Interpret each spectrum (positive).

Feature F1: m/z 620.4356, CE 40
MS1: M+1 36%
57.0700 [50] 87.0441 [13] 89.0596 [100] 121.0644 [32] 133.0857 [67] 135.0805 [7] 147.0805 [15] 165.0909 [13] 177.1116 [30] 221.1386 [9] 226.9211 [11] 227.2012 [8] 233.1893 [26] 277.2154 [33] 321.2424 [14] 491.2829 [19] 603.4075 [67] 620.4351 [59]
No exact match. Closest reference: Nonoxynol-9, CCCCCCCCCc1ccc(OCCOCCOCCOCCOCCOCCOCCOCCOCCO)cc1 ([M+NH4]+ 634.4525), shifted by -14.0157 (-CH2). Ion C32H62NO10+, neutral C32H58O10. Likely change: one CH2 fewer (demethylated form or lower homolog). Treat the relationship as a lead only. It comes off at 1.5 min.
Annotated peaks: 620.4351 C32H62NO10+ (precursor); 603.4075 C32H59O10+ (loss of NH3); 491.2829 C24H43O10+ (loss of C8H19N); 321.2424 C20H33O3+; 277.2154 C18H29O2+; 233.1893 C16H25O+; 221.1386 C10H21O5+; 177.1116 C8H17O4+; 165.0909 C10H13O2+; 147.0805 C10H11O+; 135.0805 C9H11O+; 133.0857 C6H13O3+; 121.0644 C8H9O+; 89.0596 C4H9O2+; 87.0441 C4H7O2+; 57.0700 C4H9+

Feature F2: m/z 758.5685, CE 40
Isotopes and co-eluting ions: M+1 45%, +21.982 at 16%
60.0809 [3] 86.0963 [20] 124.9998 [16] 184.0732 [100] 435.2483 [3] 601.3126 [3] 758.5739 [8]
[M+H]+ of PC 34:2, C42H80NO8P (rule-based lipid annotation). It comes off at 1.4 min.
Annotated peaks: 758.5739 C42H81NO8P+ (precursor); 184.0732 C5H15NO4P+; 124.9998 C2H6O4P+; 86.0963 C5H12N+

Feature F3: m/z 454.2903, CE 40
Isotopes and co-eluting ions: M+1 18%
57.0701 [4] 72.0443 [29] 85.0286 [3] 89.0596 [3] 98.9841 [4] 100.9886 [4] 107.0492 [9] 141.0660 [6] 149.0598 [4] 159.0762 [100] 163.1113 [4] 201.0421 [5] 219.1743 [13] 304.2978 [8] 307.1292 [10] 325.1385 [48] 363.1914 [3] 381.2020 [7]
C23H40N3O6+; most likely C23H36N2O6 as [M+NH4]+. No structure assigned. Likely class: Carboxylic acids and derivatives. Estimated probability 0.93. It comes off at 1.4 min.
Chance of each structure for C23H36N2O6 [M+NH4]+: CC(C)(C)c1cc(CCC(=O)OCCNC(=O)C(=O)NCCO)cc(C(C)(C)C)c1O (in silico), p=23%; none of these, p=77%
Annotated peaks: 381.2020 C19H29N2O6+ (loss of C4H11N); 325.1385 C15H21N2O6+ (loss of C8H19N); 219.1743 C15H23O+; 163.1113 C11H15O+; 159.0762 C6H11N2O3+; 149.0598 C9H9O2+; 141.0660 C6H9N2O2+; 107.0492 C7H7O+; 72.0443 C3H6NO+

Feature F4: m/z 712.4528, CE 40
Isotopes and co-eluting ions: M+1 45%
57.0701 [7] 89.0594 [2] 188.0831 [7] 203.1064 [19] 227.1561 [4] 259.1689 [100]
The ion is C40H62N3O8+. Another ion of the same compound would help confirm this. Estimated probability 0.90. It comes off at 1.4 min.
Annotated peaks: 259.1689 C17H23O2+; 203.1064 C13H15O2+; 57.0701 C4H9+

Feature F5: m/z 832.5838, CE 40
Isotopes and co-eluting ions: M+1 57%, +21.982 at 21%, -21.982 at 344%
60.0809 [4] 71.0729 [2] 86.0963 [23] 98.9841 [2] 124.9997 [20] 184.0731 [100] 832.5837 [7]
Level 3: PC 40:7 | C48H82NO8P | [M+H]+. It comes off at 1.4 min.
Annotated peaks: 832.5837 C48H83NO8P+ (precursor); 184.0731 C5H15NO4P+; 124.9997 C2H6O4P+; 86.0963 C5H12N+

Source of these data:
MS platform: Thermo Q Exactive HF-X Orbitrap
Study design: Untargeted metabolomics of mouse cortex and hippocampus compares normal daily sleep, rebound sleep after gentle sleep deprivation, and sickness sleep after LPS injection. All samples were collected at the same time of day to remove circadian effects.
Run type: pooled QC
Method: data-dependent MS/MS, positive mode
Sample: material: Brain; chromatography: HILIC; SeQuant ZIC- pHILIC (150 x 2.1mm,5um)
Study: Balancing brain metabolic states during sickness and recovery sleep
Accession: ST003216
